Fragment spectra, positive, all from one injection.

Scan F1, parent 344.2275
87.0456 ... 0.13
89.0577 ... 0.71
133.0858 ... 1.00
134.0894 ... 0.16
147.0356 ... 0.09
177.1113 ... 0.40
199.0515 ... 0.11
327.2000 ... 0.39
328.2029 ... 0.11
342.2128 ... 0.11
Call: C14H30O8, seen as [M+NH4]+; assigned to heptaethylene glycol, OCCOCCOCCOCCOCCOCCOCCO. Class: Organooxygen compounds. RT = 47 s.
Assigned peaks: 133.0858 = C6H13O3+; 177.1113 = C8H17O4+ (loss of C6H17NO4); 327.2000 = C14H31O8+ (loss of NH3)
Ranked candidates for C14H30O8 [M+NH4]+: heptaethylene glycol, OCCOCCOCCOCCOCCOCCOCCO 1.00; something else 0.00

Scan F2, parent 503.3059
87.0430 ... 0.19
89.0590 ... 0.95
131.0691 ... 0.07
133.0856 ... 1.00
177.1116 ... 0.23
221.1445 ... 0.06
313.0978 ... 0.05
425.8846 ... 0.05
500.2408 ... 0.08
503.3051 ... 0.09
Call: C22H46O12, seen as [M+H]+; assigned to undecaethylene glycol, OCCOCCOCCOCCOCCOCCOCCOCCOCCOCCOCCO. Class: Organooxygen compounds. RT = 47 s.
Assigned peaks: 87.0430 = C4H7O2+; 89.0590 = C4H9O2+; 131.0691 = C6H11O3+; 133.0856 = C6H13O3+; 177.1116 = C8H17O4+; 503.3051 = C22H47O12+ precursor
Ranked candidates for C22H46O12 [M+H]+: undecaethylene glycol, OCCOCCOCCOCCOCCOCCOCCOCCOCCOCCOCCO 0.91; something else 0.09

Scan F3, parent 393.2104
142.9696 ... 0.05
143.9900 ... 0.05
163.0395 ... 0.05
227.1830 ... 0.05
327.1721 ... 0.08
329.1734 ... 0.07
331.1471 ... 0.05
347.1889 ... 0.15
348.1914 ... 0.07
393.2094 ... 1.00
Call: No confident match or formula. RT = 96 s

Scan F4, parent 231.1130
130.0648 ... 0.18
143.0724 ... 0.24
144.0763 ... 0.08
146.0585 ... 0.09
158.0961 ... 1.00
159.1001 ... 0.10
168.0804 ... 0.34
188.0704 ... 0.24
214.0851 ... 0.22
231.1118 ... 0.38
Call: [M+H]+ of Tetrahydroharman-3-carboxylic acid (C13H14N2O2); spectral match. CC1NC(C(=O)O)Cc2c1[nH]c1ccccc21. (Harmala alkaloids). RT = 128 s.
Assigned peaks: 130.0648 = C9H8N+ indolylmethyl (quinolinium); 143.0724 = C10H9N+•; 146.0585 = C9H8NO+ (loss of C4H7NO); 158.0961 = C11H12N+ (loss of C2H3NO2); 168.0804 = C12H10N+ (loss of CH5NO2); 188.0704 = C11H10NO2+ (loss of C2H5N); 214.0851 = C13H12NO2+ (loss of NH3); 231.1118 = C13H15N2O2+ precursor

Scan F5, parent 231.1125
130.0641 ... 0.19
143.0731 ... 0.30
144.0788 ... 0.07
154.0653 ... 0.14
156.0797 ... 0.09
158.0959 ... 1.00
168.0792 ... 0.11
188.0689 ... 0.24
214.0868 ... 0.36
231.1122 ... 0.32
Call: Putatively Tetrahydroharman-3-carboxylic acid (C13H14N2O2, [M+H]+): CC1NC(C(=O)O)Cc2c1[nH]c1ccccc21. (Alkaloids and derivatives / Harmala alkaloids). RT = 129 s.
Assigned peaks: 130.0641 = C9H8N+ indolylmethyl (quinolinium); 143.0731 = C10H9N+•; 154.0653 = C11H8N+ (loss of C2H7NO2); 156.0797 = C11H10N+ (loss of C2H5NO2); 158.0959 = C11H12N+ (loss of C2H3NO2); 168.0792 = C12H10N+ (loss of CH5NO2); 188.0689 = C11H10NO2+ (loss of C2H5N); 231.1122 = C13H15N2O2+ precursor

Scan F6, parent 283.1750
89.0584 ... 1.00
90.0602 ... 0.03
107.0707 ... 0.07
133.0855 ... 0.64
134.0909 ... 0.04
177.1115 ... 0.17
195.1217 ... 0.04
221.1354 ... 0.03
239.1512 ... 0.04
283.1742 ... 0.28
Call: C12H26O7, seen as [M+H]+. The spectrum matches Hexaethylene glycol, OCCOCCOCCOCCOCCOCCO (MSI level 2). Compound class: Organic oxygen compounds > Organooxygen compounds. RT = 132 s.
Assigned peaks: 89.0584 = C4H9O2+ (loss of C8H18O5); 133.0855 = C6H13O3+ (loss of C6H14O4); 177.1115 = C8H17O4+ (loss of C4H10O3); 195.1217 = C8H19O5+ (loss of C4H8O2); 283.1742 = C12H27O7+ precursor

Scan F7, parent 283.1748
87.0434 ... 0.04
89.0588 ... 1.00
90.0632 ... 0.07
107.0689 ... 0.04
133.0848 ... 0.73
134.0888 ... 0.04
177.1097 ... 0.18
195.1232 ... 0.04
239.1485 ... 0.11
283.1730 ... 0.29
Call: Hexaethylene glycol, C12H26O7, [M+H]+, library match (level 2). SMILES O(CCO)CCOCCOCCOCCOCCO. Compound class: Organic oxygen compounds / Organooxygen compounds. RT = 134 s.
Assigned peaks: 87.0434 = C4H7O2+ (loss of C8H20O5); 89.0588 = C4H9O2+ (loss of C8H18O5); 133.0848 = C6H13O3+ (loss of C6H14O4); 239.1485 = C10H23O6+ (loss of C2H4O); 283.1730 = C12H27O7+ precursor

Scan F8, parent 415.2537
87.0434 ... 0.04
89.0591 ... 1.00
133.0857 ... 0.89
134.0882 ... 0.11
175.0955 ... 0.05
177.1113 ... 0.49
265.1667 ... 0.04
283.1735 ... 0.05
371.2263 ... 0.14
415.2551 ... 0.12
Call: C18H38O10, [M+H]+: Nonaethylene glycol or an isomer (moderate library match). OCCOCCOCCOCCOCCOCCOCCOCCOCCO. Belongs to Organic oxygen compounds / Organooxygen compounds. RT = 136 s.
Assigned peaks: 87.0434 = C4H7O2+; 89.0591 = C4H9O2+; 133.0857 = C6H13O3+; 175.0955 = C8H15O4+; 177.1113 = C8H17O4+; 283.1735 = C12H27O7+ (loss of C6H12O3); 371.2263 = C16H35O9+ (loss of C2H4O); 415.2551 = C18H39O10+ precursor

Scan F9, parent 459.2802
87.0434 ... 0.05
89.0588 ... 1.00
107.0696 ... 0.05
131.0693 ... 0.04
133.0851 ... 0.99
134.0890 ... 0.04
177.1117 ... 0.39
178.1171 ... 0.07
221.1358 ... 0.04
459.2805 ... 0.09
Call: Tentative: decaethylene glycol (C20H42O11, [M+H]+), C(COCCOCCO)OCCOCCOCCOCCOCCOCCOCCO, or a close isomer. (Organooxygen compounds). RT = 137 s.
Assigned peaks: 87.0434 = C4H7O2+; 89.0588 = C4H9O2+; 107.0696 = C4H11O3+; 131.0693 = C6H11O3+; 133.0851 = C6H13O3+; 177.1117 = C8H17O4+; 459.2805 = C20H43O11+ precursor

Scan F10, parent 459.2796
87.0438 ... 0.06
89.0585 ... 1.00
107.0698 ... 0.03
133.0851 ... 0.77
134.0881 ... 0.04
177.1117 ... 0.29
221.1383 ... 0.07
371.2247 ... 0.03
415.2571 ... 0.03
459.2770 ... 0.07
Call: C20H42O11, seen as [M+H]+; assigned to decaethylene glycol, OCCOCCOCCOCCOCCOCCOCCOCCOCCOCCO. Class: Organooxygen compounds. RT = 138 s.
Assigned peaks: 87.0438 = C4H7O2+; 89.0585 = C4H9O2+; 133.0851 = C6H13O3+; 177.1117 = C8H17O4+; 459.2770 = C20H43O11+ precursor
Ranked candidates for C20H42O11 [M+H]+: decaethylene glycol, OCCOCCOCCOCCOCCOCCOCCOCCOCCOCCO 0.90; something else 0.10

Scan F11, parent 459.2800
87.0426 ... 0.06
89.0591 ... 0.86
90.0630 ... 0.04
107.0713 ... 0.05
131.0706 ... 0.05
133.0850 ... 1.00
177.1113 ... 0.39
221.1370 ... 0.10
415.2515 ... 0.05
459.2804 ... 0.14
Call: [M+H]+ of C20H42O11. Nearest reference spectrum decaethylene glycol, OCCOCCOCCOCCOCCOCCOCCOCCOCCOCCO; the fit is partial, so an isomer is as likely. Belongs to Organic oxygen compounds > Organooxygen compounds. RT = 138 s.
Assigned peaks: 87.0426 = C4H7O2+; 89.0591 = C4H9O2+; 133.0850 = C6H13O3+; 177.1113 = C8H17O4+; 221.1370 = C10H21O5+; 415.2515 = C18H39O10+ (loss of C2H4O); 459.2804 = C20H43O11+ precursor

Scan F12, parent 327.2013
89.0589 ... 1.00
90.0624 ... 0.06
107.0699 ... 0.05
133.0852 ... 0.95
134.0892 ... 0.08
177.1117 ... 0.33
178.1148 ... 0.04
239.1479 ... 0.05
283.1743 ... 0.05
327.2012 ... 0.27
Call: Composition C14H31O8+; not identified further. Class: Organooxygen compounds. Possibly formed in the source. RT = 140 s.
Assigned peaks: 89.0589 = C4H9O2+; 107.0699 = C4H11O3+; 133.0852 = C6H13O3+ (loss of C8H18O5); 177.1117 = C8H17O4+ (loss of C6H14O4); 239.1479 = C10H23O6+ (loss of C4H8O2); 283.1743 = C12H27O7+ (loss of C2H4O); 327.2012 = C14H31O8+ precursor

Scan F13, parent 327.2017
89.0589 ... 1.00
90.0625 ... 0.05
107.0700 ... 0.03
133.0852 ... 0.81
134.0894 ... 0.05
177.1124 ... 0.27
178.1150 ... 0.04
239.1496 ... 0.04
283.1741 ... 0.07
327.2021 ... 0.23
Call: Composition C14H31O8+; not identified further. Class: Organooxygen compounds. Possibly formed in the source. RT = 141 s.
Assigned peaks: 89.0589 = C4H9O2+; 133.0852 = C6H13O3+ (loss of C8H18O5); 283.1741 = C12H27O7+ (loss of C2H4O); 327.2021 = C14H31O8+ precursor

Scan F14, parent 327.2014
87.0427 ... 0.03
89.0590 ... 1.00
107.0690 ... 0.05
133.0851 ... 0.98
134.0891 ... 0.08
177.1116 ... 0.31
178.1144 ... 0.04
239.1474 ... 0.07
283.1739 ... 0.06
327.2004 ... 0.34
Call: Composition C14H31O8+; not identified further. Class: Organooxygen compounds. Possibly formed in the source. RT = 142 s.
Assigned peaks: 89.0590 = C4H9O2+; 107.0690 = C4H11O3+; 133.0851 = C6H13O3+ (loss of C8H18O5); 177.1116 = C8H17O4+ (loss of C6H14O4); 239.1474 = C10H23O6+ (loss of C4H8O2); 283.1739 = C12H27O7+ (loss of C2H4O); 327.2004 = C14H31O8+ precursor

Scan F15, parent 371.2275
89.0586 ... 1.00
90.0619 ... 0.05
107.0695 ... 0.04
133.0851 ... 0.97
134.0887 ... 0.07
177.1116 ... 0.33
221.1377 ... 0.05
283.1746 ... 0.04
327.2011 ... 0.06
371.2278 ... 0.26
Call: C16H34O9, seen as [M+H]+; assigned to Octaethylene glycol, OCCOCCOCCOCCOCCOCCOCCOCCO. Class: Organooxygen compounds. RT = 143 s.
Assigned peaks: 89.0586 = C4H9O2+; 107.0695 = C4H11O3+; 133.0851 = C6H13O3+; 177.1116 = C8H17O4+ (loss of C8H18O5); 221.1377 = C10H21O5+ (loss of C6H14O4); 283.1746 = C12H27O7+ (loss of C4H8O2); 371.2278 = C16H35O9+ precursor
Ranked candidates for C16H34O9 [M+H]+: Octaethylene glycol, OCCOCCOCCOCCOCCOCCOCCOCCO 0.92; something else 0.08

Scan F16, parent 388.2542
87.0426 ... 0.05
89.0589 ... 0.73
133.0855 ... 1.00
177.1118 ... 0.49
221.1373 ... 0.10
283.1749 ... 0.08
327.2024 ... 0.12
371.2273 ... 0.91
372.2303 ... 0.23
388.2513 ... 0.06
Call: C16H34O9, seen as [M+NH4]+; assigned to Octaethylene glycol, OCCOCCOCCOCCOCCOCCOCCOCCO. Class: Organooxygen compounds. RT = 143 s.
Assigned peaks: 87.0426 = C4H7O2+; 89.0589 = C4H9O2+; 133.0855 = C6H13O3+; 177.1118 = C8H17O4+; 388.2513 = C16H38NO9+ precursor
Ranked candidates for C16H34O9 [M+NH4]+: Octaethylene glycol, OCCOCCOCCOCCOCCOCCOCCOCCO 0.90; something else 0.10

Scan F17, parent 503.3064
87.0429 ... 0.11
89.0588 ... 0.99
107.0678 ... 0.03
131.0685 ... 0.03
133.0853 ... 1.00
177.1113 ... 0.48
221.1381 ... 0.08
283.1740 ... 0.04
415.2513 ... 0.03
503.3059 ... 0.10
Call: [M+H]+ of undecaethylene glycol (C22H46O12); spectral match. C(COCCOCCOCCOCCOCCOCCOCCOCCO)OCCOCCO. Compound class: Organooxygen compounds. RT = 143 s.
Assigned peaks: 87.0429 = C4H7O2+; 89.0588 = C4H9O2+; 133.0853 = C6H13O3+; 177.1113 = C8H17O4+; 221.1381 = C10H21O5+; 283.1740 = C12H27O7+; 503.3059 = C22H47O12+ precursor

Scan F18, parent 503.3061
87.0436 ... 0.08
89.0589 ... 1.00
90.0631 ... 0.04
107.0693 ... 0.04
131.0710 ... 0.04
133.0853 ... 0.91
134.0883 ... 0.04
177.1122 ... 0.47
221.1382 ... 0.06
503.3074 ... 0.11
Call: C22H46O12, seen as [M+H]+. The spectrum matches undecaethylene glycol, C(COCCOCCOCCOCCOCCO)OCCOCCOCCOCCOCCO (MSI level 2). Compound class: Organooxygen compounds. RT = 144 s.
Assigned peaks: 87.0436 = C4H7O2+; 89.0589 = C4H9O2+; 107.0693 = C4H11O3+; 133.0853 = C6H13O3+; 221.1382 = C10H21O5+; 503.3074 = C22H47O12+ precursor

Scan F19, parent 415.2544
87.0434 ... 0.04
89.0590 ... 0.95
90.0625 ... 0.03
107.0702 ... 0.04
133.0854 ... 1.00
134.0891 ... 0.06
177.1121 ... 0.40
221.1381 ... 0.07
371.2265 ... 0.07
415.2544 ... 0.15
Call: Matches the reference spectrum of Nonaethylene glycol. Formula C18H38O10, ion [M+H]+, structure OCCOCCOCCOCCOCCOCCOCCOCCOCCO. Belongs to Organic oxygen compounds / Organooxygen compounds. RT = 145 s.
Assigned peaks: 87.0434 = C4H7O2+; 89.0590 = C4H9O2+; 107.0702 = C4H11O3+; 133.0854 = C6H13O3+; 177.1121 = C8H17O4+; 221.1381 = C10H21O5+ (loss of C8H18O5); 371.2265 = C16H35O9+ (loss of C2H4O); 415.2544 = C18H39O10+ precursor

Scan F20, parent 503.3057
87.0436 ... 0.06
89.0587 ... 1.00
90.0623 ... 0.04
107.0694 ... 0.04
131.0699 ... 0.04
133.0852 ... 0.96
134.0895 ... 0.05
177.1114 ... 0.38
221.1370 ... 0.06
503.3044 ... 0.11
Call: Putatively undecaethylene glycol (C22H46O12, [M+H]+): OCCOCCOCCOCCOCCOCCOCCOCCOCCOCCOCCO. Compound class: Organic oxygen compounds / Organooxygen compounds. RT = 146 s.
Assigned peaks: 87.0436 = C4H7O2+; 89.0587 = C4H9O2+; 107.0694 = C4H11O3+; 131.0699 = C6H11O3+; 133.0852 = C6H13O3+; 177.1114 = C8H17O4+; 221.1370 = C10H21O5+; 503.3044 = C22H47O12+ precursor

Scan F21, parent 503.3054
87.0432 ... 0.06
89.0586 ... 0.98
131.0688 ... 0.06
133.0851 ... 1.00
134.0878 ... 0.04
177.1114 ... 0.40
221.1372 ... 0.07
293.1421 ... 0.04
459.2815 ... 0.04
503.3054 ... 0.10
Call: Putatively undecaethylene glycol (C22H46O12, [M+H]+): OCCOCCOCCOCCOCCOCCOCCOCCOCCOCCOCCO. Compound class: Organic oxygen compounds > Organooxygen compounds. RT = 147 s.
Assigned peaks: 87.0432 = C4H7O2+; 89.0586 = C4H9O2+; 131.0688 = C6H11O3+; 133.0851 = C6H13O3+; 177.1114 = C8H17O4+; 221.1372 = C10H21O5+; 503.3054 = C22H47O12+ precursor

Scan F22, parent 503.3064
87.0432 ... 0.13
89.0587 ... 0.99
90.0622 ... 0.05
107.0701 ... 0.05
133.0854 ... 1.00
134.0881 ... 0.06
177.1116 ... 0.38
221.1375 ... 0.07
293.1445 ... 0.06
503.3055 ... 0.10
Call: Putatively undecaethylene glycol (C22H46O12, [M+H]+): OCCOCCOCCOCCOCCOCCOCCOCCOCCOCCOCCO. Belongs to Organic oxygen compounds / Organooxygen compounds. RT = 148 s.
Assigned peaks: 87.0432 = C4H7O2+; 89.0587 = C4H9O2+; 107.0701 = C4H11O3+; 133.0854 = C6H13O3+; 177.1116 = C8H17O4+; 221.1375 = C10H21O5+; 503.3055 = C22H47O12+ precursor

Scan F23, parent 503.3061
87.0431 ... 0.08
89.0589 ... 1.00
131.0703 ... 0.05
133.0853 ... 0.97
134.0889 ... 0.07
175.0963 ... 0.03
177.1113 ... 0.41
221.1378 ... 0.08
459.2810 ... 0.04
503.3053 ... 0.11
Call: Level 2: undecaethylene glycol | C22H46O12 | [M+H]+ | OCCOCCOCCOCCOCCOCCOCCOCCOCCOCCOCCO. Belongs to Organic oxygen compounds / Organooxygen compounds. RT = 149 s.
Assigned peaks: 87.0431 = C4H7O2+; 89.0589 = C4H9O2+; 131.0703 = C6H11O3+; 133.0853 = C6H13O3+; 175.0963 = C8H15O4+; 177.1113 = C8H17O4+; 221.1378 = C10H21O5+; 503.3053 = C22H47O12+ precursor

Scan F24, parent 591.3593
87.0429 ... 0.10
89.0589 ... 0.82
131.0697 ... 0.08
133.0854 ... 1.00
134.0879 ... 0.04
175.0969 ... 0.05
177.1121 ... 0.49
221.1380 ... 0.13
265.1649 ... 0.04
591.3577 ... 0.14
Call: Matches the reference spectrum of HO-PEG13-OH. Formula C26H54O14, ion [M+H]+, structure O(CCOCCOCCOCCOCCO)CCOCCOCCOCCOCCOCCOCCOCCO. RT = 152 s.
Assigned peaks: 87.0429 = C4H7O2+; 89.0589 = C4H9O2+; 131.0697 = C6H11O3+; 133.0854 = C6H13O3+; 177.1121 = C8H17O4+; 221.1380 = C10H21O5+; 591.3577 = C26H55O14+ precursor

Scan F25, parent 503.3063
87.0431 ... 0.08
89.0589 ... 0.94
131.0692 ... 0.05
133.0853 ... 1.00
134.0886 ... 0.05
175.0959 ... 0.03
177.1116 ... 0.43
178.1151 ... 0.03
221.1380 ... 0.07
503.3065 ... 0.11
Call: C22H46O12, seen as [M+H]+. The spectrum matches undecaethylene glycol, O(CCOCCO)CCOCCOCCOCCOCCOCCOCCOCCOCCO (MSI level 2). (Organic oxygen compounds / Organooxygen compounds). RT = 154 s.
Assigned peaks: 87.0431 = C4H7O2+; 89.0589 = C4H9O2+; 131.0692 = C6H11O3+; 133.0853 = C6H13O3+; 175.0959 = C8H15O4+; 177.1116 = C8H17O4+; 221.1380 = C10H21O5+; 503.3065 = C22H47O12+ precursor

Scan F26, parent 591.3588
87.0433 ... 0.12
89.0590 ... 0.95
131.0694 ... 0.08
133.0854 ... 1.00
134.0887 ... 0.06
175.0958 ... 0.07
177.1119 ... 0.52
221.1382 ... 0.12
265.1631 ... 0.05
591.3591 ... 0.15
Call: Putatively HO-PEG13-OH (C26H54O14, [M+H]+): C(CO)OCCOCCOCCOCCOCCOCCOCCOCCOCCOCCOCCOCCO. RT = 155 s.
Assigned peaks: 87.0433 = C4H7O2+; 89.0590 = C4H9O2+; 131.0694 = C6H11O3+; 133.0854 = C6H13O3+; 175.0958 = C8H15O4+; 177.1119 = C8H17O4+; 265.1631 = C12H25O6+; 591.3591 = C26H55O14+ precursor

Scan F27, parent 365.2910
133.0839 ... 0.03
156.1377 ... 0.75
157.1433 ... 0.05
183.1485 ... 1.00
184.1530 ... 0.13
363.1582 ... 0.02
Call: Composition C20H37N4O2+; not identified further. RT = 164 s.
Assigned peaks: 156.1377 = C9H18NO+; 183.1485 = C10H19N2O+ (loss of C10H18N2O)

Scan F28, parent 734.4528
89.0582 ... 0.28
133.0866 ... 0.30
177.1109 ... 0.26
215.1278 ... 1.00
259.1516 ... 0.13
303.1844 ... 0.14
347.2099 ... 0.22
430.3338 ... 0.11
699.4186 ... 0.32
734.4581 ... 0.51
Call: Unassigned. RT = 183 s

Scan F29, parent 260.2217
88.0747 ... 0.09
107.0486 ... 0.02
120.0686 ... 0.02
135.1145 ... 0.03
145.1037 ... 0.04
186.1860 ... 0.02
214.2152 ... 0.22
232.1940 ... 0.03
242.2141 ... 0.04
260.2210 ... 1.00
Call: Ion C14H30NO3+, likely [M+H]+ of C14H29NO3; structure open. Class: Carboxylic acids and derivatives. RT = 188 s.
Assigned peaks: 88.0747 = C4H10NO+ (loss of C10H20O2); 107.0486 = C7H7O+ (loss of C7H23NO2); 214.2152 = C13H28NO+ (loss of CH2O2); 260.2210 = C14H30NO3+ precursor
Ranked candidates for C14H29NO3 [M+H]+: 2-(2-hydroxyethylamino)dodecanoic acid, CCCCCCCCCCC(NCCO)C(=O)O 0.13; 2-(decylamino)-4-hydroxybutanoic acid, CCCCCCCCCCNC(CCO)C(=O)O 0.12; CCCCCCCCCCN(CCO)CC(=O)O (in silico) 0.06; something else 0.69

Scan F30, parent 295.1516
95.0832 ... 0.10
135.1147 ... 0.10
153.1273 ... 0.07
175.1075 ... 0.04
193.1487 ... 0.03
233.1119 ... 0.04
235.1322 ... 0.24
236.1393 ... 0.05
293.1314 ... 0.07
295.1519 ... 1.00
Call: Not annotated. RT = 194 s

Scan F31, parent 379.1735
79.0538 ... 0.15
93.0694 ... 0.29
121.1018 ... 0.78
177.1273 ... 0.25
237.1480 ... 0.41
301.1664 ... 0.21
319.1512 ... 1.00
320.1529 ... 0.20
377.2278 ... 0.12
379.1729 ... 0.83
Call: Ion C18H28NaO7+, likely [M+Na]+ of C18H28O7; structure open. Class: Carboxylic acids and derivatives. RT = 203 s.
Assigned peaks: 79.0538 = C6H7+; 93.0694 = C7H9+; 177.1273 = C12H17O+; 237.1480 = C14H21O3+ (loss of C4H7NaO4); 319.1512 = C18H23O5+ (loss of H5NaO2)

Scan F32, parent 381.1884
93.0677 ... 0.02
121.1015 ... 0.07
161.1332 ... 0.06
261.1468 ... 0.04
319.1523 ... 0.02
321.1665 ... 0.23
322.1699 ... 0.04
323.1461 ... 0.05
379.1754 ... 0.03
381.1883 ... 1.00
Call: Ion C18H30NaO7+, likely [M+Na]+ of C18H30O7; structure open. RT = 206 s.
Assigned peaks: 121.1015 = C9H13+; 261.1468 = C16H21O3+ (loss of C2H9NaO4); 321.1665 = C16H26NaO5+ (loss of C2H4O2); 381.1883 = C18H30NaO7+ precursor

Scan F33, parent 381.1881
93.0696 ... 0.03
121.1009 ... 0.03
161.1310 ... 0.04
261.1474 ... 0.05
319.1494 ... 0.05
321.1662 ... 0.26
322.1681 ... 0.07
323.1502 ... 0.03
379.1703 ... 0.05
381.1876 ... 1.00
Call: Ion C18H30NaO7+, likely [M+Na]+ of C18H30O7; structure open. Class: Carboxylic acids and derivatives. RT = 207 s.
Assigned peaks: 93.0696 = C7H9+; 121.1009 = C9H13+; 161.1310 = C12H17+; 261.1474 = C16H21O3+ (loss of C2H9NaO4); 319.1494 = C16H24NaO5+ (loss of C2H6O2); 321.1662 = C16H26NaO5+ (loss of C2H4O2); 381.1876 = C18H30NaO7+ precursor
Ranked candidates for C18H30O7 [M+Na]+: 2-[6-(2,4-diacetyloxybutyl)-3-methyloxan-2-yl]ethyl acetate, CC(=O)OCCC(CC1CCC(C)C(CCOC(C)=O)O1)OC(C)=O 0.18; something else 0.82

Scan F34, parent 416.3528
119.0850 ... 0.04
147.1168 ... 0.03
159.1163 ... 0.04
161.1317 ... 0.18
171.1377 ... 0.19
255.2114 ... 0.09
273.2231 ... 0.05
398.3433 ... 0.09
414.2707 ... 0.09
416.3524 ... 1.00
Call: Composition C27H46NO2+; not identified further. Class: Steroids and steroid derivatives. RT = 228 s.
Assigned peaks: 119.0850 = C9H11+; 147.1168 = C11H15+; 159.1163 = C12H15+; 161.1317 = C12H17+; 171.1377 = C10H19O2+; 416.3524 = C27H46NO2+ precursor

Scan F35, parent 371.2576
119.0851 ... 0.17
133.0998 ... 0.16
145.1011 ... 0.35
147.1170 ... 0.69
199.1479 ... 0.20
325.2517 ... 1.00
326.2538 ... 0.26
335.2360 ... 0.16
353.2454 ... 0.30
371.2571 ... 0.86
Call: Composition C24H35O3+; not identified further. Class: Steroids and steroid derivatives. RT = 232 s.
Assigned peaks: 119.0851 = C9H11+; 133.0998 = C10H13+; 145.1011 = C11H13+; 147.1170 = C11H15+; 199.1479 = C15H19+ (loss of C9H16O3); 325.2517 = C23H33O+ (loss of CH2O2); 335.2360 = C24H31O+ (loss of 2 H2O); 353.2454 = C24H33O2+ (loss of H2O); 371.2571 = C24H35O3+ precursor
Ranked candidates for C24H34O3 [M+H]+: CC(CCC(=O)O)C1CCC2C3C=CC4C=CCCC4(C)C3CC(=O)C12C (in silico) 0.10; 3-Oxo-5beta-chola-8(14),11-dien-24-oic Acid, CC(CCC(=O)O)C1CCC2=C3CCC4CC(=O)CCC4(C)C3C=CC21C 0.04; something else 0.86

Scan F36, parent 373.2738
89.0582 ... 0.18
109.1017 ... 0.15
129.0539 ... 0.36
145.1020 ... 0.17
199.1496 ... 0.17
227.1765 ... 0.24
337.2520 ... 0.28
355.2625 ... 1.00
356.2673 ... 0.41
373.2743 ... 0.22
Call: Composition C24H37O3+; not identified further. Class: Steroids and steroid derivatives. RT = 237 s.
Assigned peaks: 129.0539 = C6H9O3+; 337.2520 = C24H33O+ (loss of 2 H2O); 355.2625 = C24H35O2+ (loss of H2O); 373.2743 = C24H37O3+ precursor

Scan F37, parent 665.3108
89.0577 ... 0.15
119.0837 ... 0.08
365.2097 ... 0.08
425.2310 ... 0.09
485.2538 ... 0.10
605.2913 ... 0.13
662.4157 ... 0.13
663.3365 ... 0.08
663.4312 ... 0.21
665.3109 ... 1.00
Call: Unknown. RT = 252 s

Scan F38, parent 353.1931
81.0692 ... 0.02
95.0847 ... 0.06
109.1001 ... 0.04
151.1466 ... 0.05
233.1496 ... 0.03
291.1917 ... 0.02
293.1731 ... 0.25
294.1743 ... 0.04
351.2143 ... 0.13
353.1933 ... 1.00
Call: Ion C17H30NaO6+, likely [M+Na]+ of C17H30O6; structure open. RT = 255 s.
Assigned peaks: 81.0692 = C6H9+; 95.0847 = C7H11+; 109.1001 = C8H13+; 151.1466 = C11H19+; 233.1496 = C13H22NaO2+ (loss of C4H8O4); 291.1917 = C16H28NaO3+ (loss of CH2O3); 293.1731 = C17H25O4+ (loss of H5NaO2); 353.1933 = C17H30NaO6+ precursor
Ranked candidates for C17H30O6 [M+Na]+: (3,7-diacetyloxy-2,8-dimethylnonan-5-yl) acetate, CC(=O)OC(CC(OC(C)=O)C(C)C)CC(OC(C)=O)C(C)C 0.11; 2,2-bis(acetyloxymethyl)nonyl acetate, CCCCCCCC(COC(C)=O)(COC(C)=O)COC(C)=O 0.11; something else 0.78

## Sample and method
Organism: Homo sapiens
Instrument: maXis
Method: maXis QTOF LC-MS
Study: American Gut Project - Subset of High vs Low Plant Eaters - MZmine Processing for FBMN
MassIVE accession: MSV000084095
